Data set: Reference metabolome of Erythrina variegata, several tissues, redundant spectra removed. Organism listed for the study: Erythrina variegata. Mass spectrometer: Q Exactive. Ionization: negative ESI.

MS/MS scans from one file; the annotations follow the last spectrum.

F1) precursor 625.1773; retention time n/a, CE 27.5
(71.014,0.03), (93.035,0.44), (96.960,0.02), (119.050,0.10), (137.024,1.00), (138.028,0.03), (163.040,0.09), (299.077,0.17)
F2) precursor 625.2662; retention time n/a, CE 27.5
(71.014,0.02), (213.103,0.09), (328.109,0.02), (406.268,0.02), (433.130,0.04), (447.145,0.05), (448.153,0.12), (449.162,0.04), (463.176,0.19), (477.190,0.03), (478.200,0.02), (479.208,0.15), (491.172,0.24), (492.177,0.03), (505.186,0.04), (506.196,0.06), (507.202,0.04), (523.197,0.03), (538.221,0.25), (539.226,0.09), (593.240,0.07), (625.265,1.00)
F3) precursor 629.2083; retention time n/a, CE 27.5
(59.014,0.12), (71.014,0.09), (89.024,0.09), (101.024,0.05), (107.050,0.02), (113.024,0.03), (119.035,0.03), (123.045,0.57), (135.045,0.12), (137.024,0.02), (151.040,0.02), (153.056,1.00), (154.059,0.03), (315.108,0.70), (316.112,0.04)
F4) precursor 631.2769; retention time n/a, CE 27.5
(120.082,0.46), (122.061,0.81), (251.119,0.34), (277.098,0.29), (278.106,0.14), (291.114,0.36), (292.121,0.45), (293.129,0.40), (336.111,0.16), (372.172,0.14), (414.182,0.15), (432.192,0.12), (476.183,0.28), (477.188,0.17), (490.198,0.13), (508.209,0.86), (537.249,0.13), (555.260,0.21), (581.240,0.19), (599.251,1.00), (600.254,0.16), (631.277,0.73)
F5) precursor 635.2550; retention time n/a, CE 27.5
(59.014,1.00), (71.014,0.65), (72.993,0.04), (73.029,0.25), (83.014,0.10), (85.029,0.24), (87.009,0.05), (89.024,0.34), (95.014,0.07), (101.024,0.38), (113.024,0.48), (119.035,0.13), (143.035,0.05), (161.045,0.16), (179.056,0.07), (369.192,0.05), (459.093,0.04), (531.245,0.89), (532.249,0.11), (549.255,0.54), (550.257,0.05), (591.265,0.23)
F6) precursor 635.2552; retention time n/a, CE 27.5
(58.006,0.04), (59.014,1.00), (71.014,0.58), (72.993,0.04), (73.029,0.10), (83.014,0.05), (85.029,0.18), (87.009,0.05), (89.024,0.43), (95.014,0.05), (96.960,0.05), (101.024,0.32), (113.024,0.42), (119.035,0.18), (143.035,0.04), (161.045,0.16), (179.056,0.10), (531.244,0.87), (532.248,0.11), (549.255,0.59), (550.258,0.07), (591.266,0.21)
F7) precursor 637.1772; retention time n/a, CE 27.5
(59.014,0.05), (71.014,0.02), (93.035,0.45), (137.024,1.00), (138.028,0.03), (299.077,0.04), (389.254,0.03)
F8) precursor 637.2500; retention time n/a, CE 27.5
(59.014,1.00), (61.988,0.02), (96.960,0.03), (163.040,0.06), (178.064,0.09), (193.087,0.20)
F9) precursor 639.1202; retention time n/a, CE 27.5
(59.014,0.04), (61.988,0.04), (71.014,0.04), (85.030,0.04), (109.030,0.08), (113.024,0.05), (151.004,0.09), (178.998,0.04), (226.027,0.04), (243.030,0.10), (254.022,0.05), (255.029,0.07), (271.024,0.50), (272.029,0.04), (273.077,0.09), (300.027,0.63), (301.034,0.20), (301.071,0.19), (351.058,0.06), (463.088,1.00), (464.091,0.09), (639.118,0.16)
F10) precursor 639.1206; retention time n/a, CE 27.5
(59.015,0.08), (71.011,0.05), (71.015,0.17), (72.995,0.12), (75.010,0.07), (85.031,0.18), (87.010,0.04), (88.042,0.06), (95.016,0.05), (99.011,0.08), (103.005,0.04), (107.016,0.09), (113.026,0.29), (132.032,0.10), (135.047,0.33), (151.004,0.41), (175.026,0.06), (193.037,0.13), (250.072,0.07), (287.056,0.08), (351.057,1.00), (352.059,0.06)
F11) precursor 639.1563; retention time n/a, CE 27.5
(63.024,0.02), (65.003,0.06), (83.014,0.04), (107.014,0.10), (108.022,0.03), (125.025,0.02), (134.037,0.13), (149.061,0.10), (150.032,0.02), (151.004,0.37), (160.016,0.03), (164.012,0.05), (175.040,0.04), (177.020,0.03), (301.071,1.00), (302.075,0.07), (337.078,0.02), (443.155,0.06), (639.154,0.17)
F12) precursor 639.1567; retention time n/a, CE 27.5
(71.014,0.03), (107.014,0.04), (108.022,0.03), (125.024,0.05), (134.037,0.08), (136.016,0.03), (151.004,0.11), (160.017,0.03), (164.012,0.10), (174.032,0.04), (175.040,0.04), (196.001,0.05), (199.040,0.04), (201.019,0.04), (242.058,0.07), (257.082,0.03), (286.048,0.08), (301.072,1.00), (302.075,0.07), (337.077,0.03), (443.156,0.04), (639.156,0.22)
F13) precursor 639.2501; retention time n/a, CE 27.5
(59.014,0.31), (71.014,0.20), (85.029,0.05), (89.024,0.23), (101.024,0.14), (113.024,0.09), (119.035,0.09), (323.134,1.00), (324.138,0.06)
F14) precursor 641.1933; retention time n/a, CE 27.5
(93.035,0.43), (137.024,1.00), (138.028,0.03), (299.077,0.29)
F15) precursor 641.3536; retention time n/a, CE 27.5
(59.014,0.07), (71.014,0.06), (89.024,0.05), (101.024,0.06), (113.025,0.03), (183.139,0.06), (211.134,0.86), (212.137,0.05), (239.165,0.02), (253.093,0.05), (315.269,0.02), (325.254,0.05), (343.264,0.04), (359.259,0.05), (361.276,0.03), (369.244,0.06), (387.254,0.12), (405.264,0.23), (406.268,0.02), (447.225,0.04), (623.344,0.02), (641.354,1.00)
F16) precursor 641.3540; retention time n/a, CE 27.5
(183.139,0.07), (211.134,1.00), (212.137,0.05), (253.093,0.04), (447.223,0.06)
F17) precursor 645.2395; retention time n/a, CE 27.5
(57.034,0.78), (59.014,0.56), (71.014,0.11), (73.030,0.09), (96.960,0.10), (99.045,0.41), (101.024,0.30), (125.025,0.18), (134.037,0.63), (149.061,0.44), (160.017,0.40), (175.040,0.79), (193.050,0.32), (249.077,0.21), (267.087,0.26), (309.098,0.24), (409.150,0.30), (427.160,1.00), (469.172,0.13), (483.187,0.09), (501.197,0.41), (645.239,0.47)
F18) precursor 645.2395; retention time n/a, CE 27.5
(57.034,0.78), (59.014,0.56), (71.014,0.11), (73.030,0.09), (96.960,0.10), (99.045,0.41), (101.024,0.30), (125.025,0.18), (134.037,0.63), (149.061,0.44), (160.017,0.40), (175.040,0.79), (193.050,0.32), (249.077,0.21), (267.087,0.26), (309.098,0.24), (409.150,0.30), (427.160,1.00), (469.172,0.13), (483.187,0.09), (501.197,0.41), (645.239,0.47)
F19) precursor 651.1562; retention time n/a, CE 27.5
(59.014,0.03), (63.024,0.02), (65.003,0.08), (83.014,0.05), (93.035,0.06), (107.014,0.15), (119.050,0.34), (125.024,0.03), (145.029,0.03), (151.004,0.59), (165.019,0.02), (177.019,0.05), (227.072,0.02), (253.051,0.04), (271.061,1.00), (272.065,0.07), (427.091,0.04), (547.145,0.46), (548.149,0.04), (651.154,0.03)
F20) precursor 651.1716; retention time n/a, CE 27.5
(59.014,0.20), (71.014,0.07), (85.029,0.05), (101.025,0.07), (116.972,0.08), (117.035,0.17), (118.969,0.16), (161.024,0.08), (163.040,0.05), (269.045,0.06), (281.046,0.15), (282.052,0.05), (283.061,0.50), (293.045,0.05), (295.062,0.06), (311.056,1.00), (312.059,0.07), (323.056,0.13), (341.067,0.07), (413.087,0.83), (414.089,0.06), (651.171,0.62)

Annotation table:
F1 (625.1773): Likely formula C28H34O16 ([M-H]-, ion C28H33O16-).
Peak assignments: m/z 93.035 C6H5O- | m/z 119.050 C8H7O- | m/z 137.024 C7H5O3- | m/z 163.040 C9H7O3- | m/z 299.077 C13H15O8-
F2 (625.2662): Likely formula C35H38N4O7 ([M-H]-, ion C35H37N4O7-).
Peak assignments: m/z 71.014 C3H3O2- | m/z 213.103 C13H13N2O- | m/z 328.109 C20H14N3O2- | m/z 448.153 C24H22N3O6- | m/z 477.190 C26H27N3O6-• | m/z 478.200 C26H28N3O6- | m/z 491.172 C29H23N4O4- | m/z 505.186 C27H27N3O7-• | m/z 507.202 C27H29N3O7-• | m/z 538.221 C31H30N4O5-• | m/z 593.240 C34H33N4O6- (CH4O lost) | m/z 625.265 C35H37N4O7- (precursor)
F3 (629.2083): Likely formula C28H38O16 ([M-H]-, ion C28H37O16-).
Peak assignments: m/z 59.014 C2H3O2- | m/z 71.014 C3H3O2- | m/z 89.024 C3H5O3- | m/z 101.024 C4H5O3- | m/z 123.045 C7H7O2- | m/z 135.045 C8H7O2- | m/z 153.056 C8H9O3- | m/z 315.108 C14H19O8-
F4 (631.2769): Likely formula C34H40N4O8 ([M-H]-, ion C34H39N4O8-). Likely class: Tetrapyrroles and derivatives.
Structure candidates for C34H40N4O8 [M-H]-, most likely first: C=CC1=C(C)C(Cc2[nH]c(C3c4[nH]c(CC5NC(=O)C(C)=C5CCO)c(C)c4C(=O)C3C(=O)OC)c(CCC(=O)O)c2C)NC1=O (0.08) | C=CC1=C(C)C(C(O)c2[nH]c(C3c4[nH]c(CC5NC(=O)C(C)=C5CC)c(C)c4C(=O)C3C(=O)OC)c(CCC(=O)O)c2C)NC1=O (in silico) (0.03) | not listed (0.89)
Peak assignments: m/z 120.082 C8H10N- | m/z 122.061 C7H8NO- | m/z 251.119 C16H15N2O- | m/z 277.098 C17H13N2O2- | m/z 278.106 C17H14N2O2-• | m/z 291.114 C18H15N2O2- | m/z 292.121 C18H16N2O2-• | m/z 293.129 C18H17N2O2- | m/z 336.111 C19H16N2O4-• | m/z 372.172 C23H22N3O2- | m/z 414.182 C25H24N3O3- | m/z 432.192 C25H26N3O4- | m/z 476.183 C26H26N3O6- | m/z 490.198 C27H28N3O6- | m/z 508.209 C27H30N3O7- | m/z 537.249 C31H37O8- (C3H2N4 lost) | m/z 581.240 C33H33N4O6- (CH6O2 lost) | m/z 599.251 C33H35N4O7- (CH4O lost) | m/z 631.277 C34H39N4O8- (precursor)
F5 (635.2550): Ion formula C28H43O16-; adduct and structure open.
Peak assignments: m/z 59.014 C2H3O2- | m/z 71.014 C3H3O2- | m/z 72.993 C2HO3- | m/z 73.029 C3H5O2- | m/z 83.014 C4H3O2- | m/z 85.029 C4H5O2- | m/z 87.009 C3H3O3- | m/z 89.024 C3H5O3- | m/z 95.014 C5H3O2- | m/z 101.024 C4H5O3- | m/z 113.024 C5H5O3- | m/z 119.035 C4H7O4- | m/z 143.035 C6H7O4- | m/z 161.045 C6H9O5- | m/z 179.056 C6H11O6- | m/z 369.192 C19H29O7- | m/z 531.245 C25H39O12- | m/z 549.255 C25H41O13- (C3H2O3 lost) | m/z 591.265 C27H43O14- (CO2 lost)
F6 (635.2552): Ion formula C28H43O16-; adduct and structure open.
Peak assignments: m/z 59.014 C2H3O2- | m/z 71.014 C3H3O2- | m/z 72.993 C2HO3- | m/z 73.029 C3H5O2- | m/z 83.014 C4H3O2- | m/z 85.029 C4H5O2- | m/z 87.009 C3H3O3- | m/z 89.024 C3H5O3- | m/z 95.014 C5H3O2- | m/z 101.024 C4H5O3- | m/z 113.024 C5H5O3- | m/z 119.035 C4H7O4- | m/z 161.045 C6H9O5- | m/z 179.056 C6H11O6- | m/z 531.244 C25H39O12- | m/z 549.255 C25H41O13- (C3H2O3 lost) | m/z 591.266 C27H43O14- (CO2 lost)
F7 (637.1772): Likely formula C29H34O16 ([M-H]-, ion C29H33O16-).
Peak assignments: m/z 59.014 C2H3O2- | m/z 93.035 C6H5O- | m/z 137.024 C7H5O3- | m/z 299.077 C13H15O8-
F8 (637.2500): Ion formula C31H41O14-; adduct and structure open.
Peak assignments: m/z 59.014 C2H3O2- | m/z 163.040 C9H7O3- | m/z 193.087 C11H13O3-
F9 (639.1202): Likely formula C27H28O18 ([M-H]-, ion C27H27O18-). Likely class: Flavonoids.
Peak assignments: m/z 59.014 C2H3O2- | m/z 71.014 C3H3O2- | m/z 109.030 C6H5O2- | m/z 113.024 C5H5O3- | m/z 243.030 C13H7O5- | m/z 273.077 C15H13O5- | m/z 300.027 C15H8O7-• | m/z 301.071 C16H13O6- | m/z 351.058 C12H15O12- | m/z 463.088 C21H19O12- | m/z 639.118 C27H27O18- (precursor)
F10 (639.1206): Likely formula C27H28O18 ([M-H]-, ion C27H27O18-). Likely class: Flavonoids.
Peak assignments: m/z 287.056 C15H11O6- | m/z 351.057 C12H15O12-
F11 (639.1563): Likely formula C28H32O17 ([M-H]-, ion C28H31O17-).
Peak assignments: m/z 65.003 C4HO- | m/z 83.014 C4H3O2- | m/z 134.037 C8H6O2-• | m/z 149.061 C9H9O2- | m/z 175.040 C10H7O3- | m/z 301.071 C16H13O6- | m/z 443.155 C20H27O11- | m/z 639.154 C28H31O17- (precursor)
F12 (639.1567): Likely formula C28H32O17 ([M-H]-, ion C28H31O17-). Likely class: Flavonoids.
Peak assignments: m/z 125.024 C6H5O3- | m/z 175.040 C10H7O3- | m/z 199.040 C12H7O3- | m/z 301.072 C16H13O6- | m/z 639.156 C28H31O17- (precursor)
F13 (639.2501): Ion formula probably C27H43O17-.
Peak assignments: m/z 59.014 C2H3O2- | m/z 71.014 C3H3O2- | m/z 85.029 C4H5O2- | m/z 89.024 C3H5O3- | m/z 101.024 C4H5O3- | m/z 113.024 C5H5O3- | m/z 119.035 C4H7O4- | m/z 323.134 C13H23O9-
F14 (641.1933): Level 4: C25H37O19-.
Peak assignments: m/z 93.035 C6H5O- | m/z 137.024 C7H5O3- | m/z 299.077 C13H15O8-
F15 (641.3536): Precursor ion composition C33H53O12-; no structure assigned.
Peak assignments: m/z 59.014 C2H3O2- | m/z 71.014 C3H3O2- | m/z 89.024 C3H5O3- | m/z 101.024 C4H5O3- | m/z 183.139 C11H19O2- | m/z 211.134 C12H19O3- | m/z 253.093 C9H17O8- | m/z 325.254 C23H33O- | m/z 343.264 C23H35O2- | m/z 359.259 C23H35O3- | m/z 369.244 C24H33O3- | m/z 387.254 C24H35O4- | m/z 405.264 C24H37O5- | m/z 447.225 C21H35O10- | m/z 641.354 C33H53O12- (precursor)
F16 (641.3540): Formula C33H54O12 ([M-H]-), rings plus double bonds: 7. No structure assigned.
Peak assignments: m/z 183.139 C11H19O2- | m/z 211.134 C12H19O3- | m/z 253.093 C9H17O8- | m/z 447.223 C21H35O10-
F17 (645.2395): Likely formula C29H42O16 ([M-H]-, ion C29H41O16-).
Peak assignments: m/z 57.034 C3H5O- | m/z 59.014 C2H3O2- | m/z 71.014 C3H3O2- | m/z 73.030 C3H5O2- | m/z 99.045 C5H7O2- | m/z 101.024 C4H5O3- | m/z 125.025 C6H5O3- | m/z 134.037 C8H6O2-• | m/z 149.061 C9H9O2- | m/z 175.040 C10H7O3- | m/z 193.050 C10H9O4- | m/z 249.077 C13H13O5- | m/z 267.087 C13H15O6- | m/z 309.098 C15H17O7- | m/z 409.150 C20H25O9- | m/z 427.160 C20H27O10- | m/z 469.172 C22H29O11- | m/z 483.187 C23H31O11- | m/z 501.197 C23H33O12- | m/z 645.239 C29H41O16- (precursor)
F18 (645.2395): Likely formula C29H42O16 ([M-H]-, ion C29H41O16-).
Peak assignments: m/z 57.034 C3H5O- | m/z 59.014 C2H3O2- | m/z 71.014 C3H3O2- | m/z 73.030 C3H5O2- | m/z 99.045 C5H7O2- | m/z 101.024 C4H5O3- | m/z 125.025 C6H5O3- | m/z 134.037 C8H6O2-• | m/z 149.061 C9H9O2- | m/z 175.040 C10H7O3- | m/z 193.050 C10H9O4- | m/z 249.077 C13H13O5- | m/z 267.087 C13H15O6- | m/z 309.098 C15H17O7- | m/z 409.150 C20H25O9- | m/z 427.160 C20H27O10- | m/z 469.172 C22H29O11- | m/z 483.187 C23H31O11- | m/z 501.197 C23H33O12- | m/z 645.239 C29H41O16- (precursor)
F19 (651.1562): Likely formula C29H32O17 ([M-H]-, ion C29H31O17-). Likely class: Flavonoids.
Peak assignments: m/z 65.003 C4HO- | m/z 83.014 C4H3O2- | m/z 93.035 C6H5O- | m/z 119.050 C8H7O- | m/z 177.019 C9H5O4- | m/z 271.061 C15H11O5- | m/z 547.145 C26H27O13- | m/z 651.154 C29H31O17- (precursor)
F20 (651.1716): Likely formula C33H32O14 ([M-H]-, ion C33H31O14-).
Structure candidates for C33H32O14 [M-H]-, most likely first: COc1cc(C=CC(=O)OC2C(c3c(O)cc(O)c4c(=O)cc(-c5ccc(O)cc5)oc34)OC(CO)C(O)C2O)cc(OC)c1OC (in silico) (0.13) | COc1cc(C=CC(=O)OC2C(c3c(O)cc4oc(-c5ccc(O)cc5)cc(=O)c4c3O)OC(CO)C(O)C2O)cc(OC)c1OC (in silico) (0.07) | not listed (0.80)
Peak assignments: m/z 59.014 C2H3O2- | m/z 71.014 C3H3O2- | m/z 85.029 C4H5O2- | m/z 101.025 C4H5O3- | m/z 117.035 C8H5O- | m/z 161.024 C9H5O3- | m/z 163.040 C9H7O3- | m/z 269.045 C15H9O5- | m/z 281.046 C16H9O5- | m/z 283.061 C16H11O5- | m/z 295.062 C17H11O5- | m/z 311.056 C17H11O6- | m/z 323.056 C18H11O6- | m/z 341.067 C18H13O7- | m/z 413.087 C21H17O9- | m/z 651.171 C33H31O14- (precursor)
